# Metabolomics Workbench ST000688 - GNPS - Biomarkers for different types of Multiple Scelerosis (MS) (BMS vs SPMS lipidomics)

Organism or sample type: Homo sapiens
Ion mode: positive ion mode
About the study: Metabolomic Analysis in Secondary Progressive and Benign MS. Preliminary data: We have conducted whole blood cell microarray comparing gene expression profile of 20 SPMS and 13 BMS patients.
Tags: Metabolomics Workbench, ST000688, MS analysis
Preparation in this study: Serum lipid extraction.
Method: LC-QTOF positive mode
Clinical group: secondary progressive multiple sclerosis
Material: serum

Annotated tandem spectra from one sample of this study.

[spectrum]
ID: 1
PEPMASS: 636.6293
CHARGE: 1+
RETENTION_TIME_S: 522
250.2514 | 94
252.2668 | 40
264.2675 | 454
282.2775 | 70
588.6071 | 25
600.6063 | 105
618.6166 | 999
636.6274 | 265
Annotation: Main product ions: 618.6166 C41H80NO2+, 600.6063 C41H78NO+, 264.2675 C18H34N+. Lipid: Cer 18:1;O2/23:0 (C41H81NO3, [M+H]+). Double-bond positions are not determined.

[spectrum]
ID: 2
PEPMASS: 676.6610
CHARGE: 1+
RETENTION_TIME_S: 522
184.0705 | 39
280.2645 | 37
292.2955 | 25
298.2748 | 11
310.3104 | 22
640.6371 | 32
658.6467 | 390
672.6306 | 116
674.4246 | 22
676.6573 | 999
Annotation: Assigned ions: 658.6467 C44H84NO2+, 640.6371 C44H82NO+, 310.3104 C20H40NO+, 280.2645 C18H34NO+. Lipid Cer 44:2;O2 (C44H85NO3, [M+H]+); chains and positions are not fixed. Estimated probability 0.95.

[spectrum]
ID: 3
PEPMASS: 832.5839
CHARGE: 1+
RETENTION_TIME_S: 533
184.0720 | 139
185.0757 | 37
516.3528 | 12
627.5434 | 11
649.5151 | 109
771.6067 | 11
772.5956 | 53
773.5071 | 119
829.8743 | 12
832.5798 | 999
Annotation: Assigned ions: 773.5071 C45H74O8P+, 184.0720 C5H15NO4P+. Likely formula C48H82NO8P ([M+H]+, ion C48H83NO8P+). Class: Glycerophospholipids. Estimated probability 0.91.

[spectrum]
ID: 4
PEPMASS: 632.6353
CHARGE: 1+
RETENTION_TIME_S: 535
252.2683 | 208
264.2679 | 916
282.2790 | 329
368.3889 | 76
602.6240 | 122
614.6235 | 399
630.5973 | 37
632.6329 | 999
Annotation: Peaks explained: 614.6235 C42H80NO+, 264.2679 C18H34N+. Composition C42H82NO2+; not identified further. Estimated probability 1.00.

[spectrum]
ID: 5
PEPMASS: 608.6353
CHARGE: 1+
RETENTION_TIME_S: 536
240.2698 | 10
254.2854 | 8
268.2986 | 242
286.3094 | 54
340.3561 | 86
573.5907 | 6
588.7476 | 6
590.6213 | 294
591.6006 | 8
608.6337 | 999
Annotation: Assigned ions: 590.6213 C40H80NO+, 268.2986 C18H38N+. Likely formula C40H81NO2 ([M+H]+, ion C40H82NO2+). Class: Fatty Acyls. Estimated probability 1.00.
Candidates for C40H81NO2 [M+H]+, with the chance of each: N-[(2S,3R)-3-hydroxyoctadecan-2-yl]docosanamide, CCCCCCCCCCCCCCCCCCCCCC(=O)NC(C)C(O)CCCCCCCCCCCCCCC 30%; CCCCCCCCCCCCCCCCCCCCCC(=O)NC(CO)CCCCCCCCCCCCCCCC (in silico) 5%; other 65%
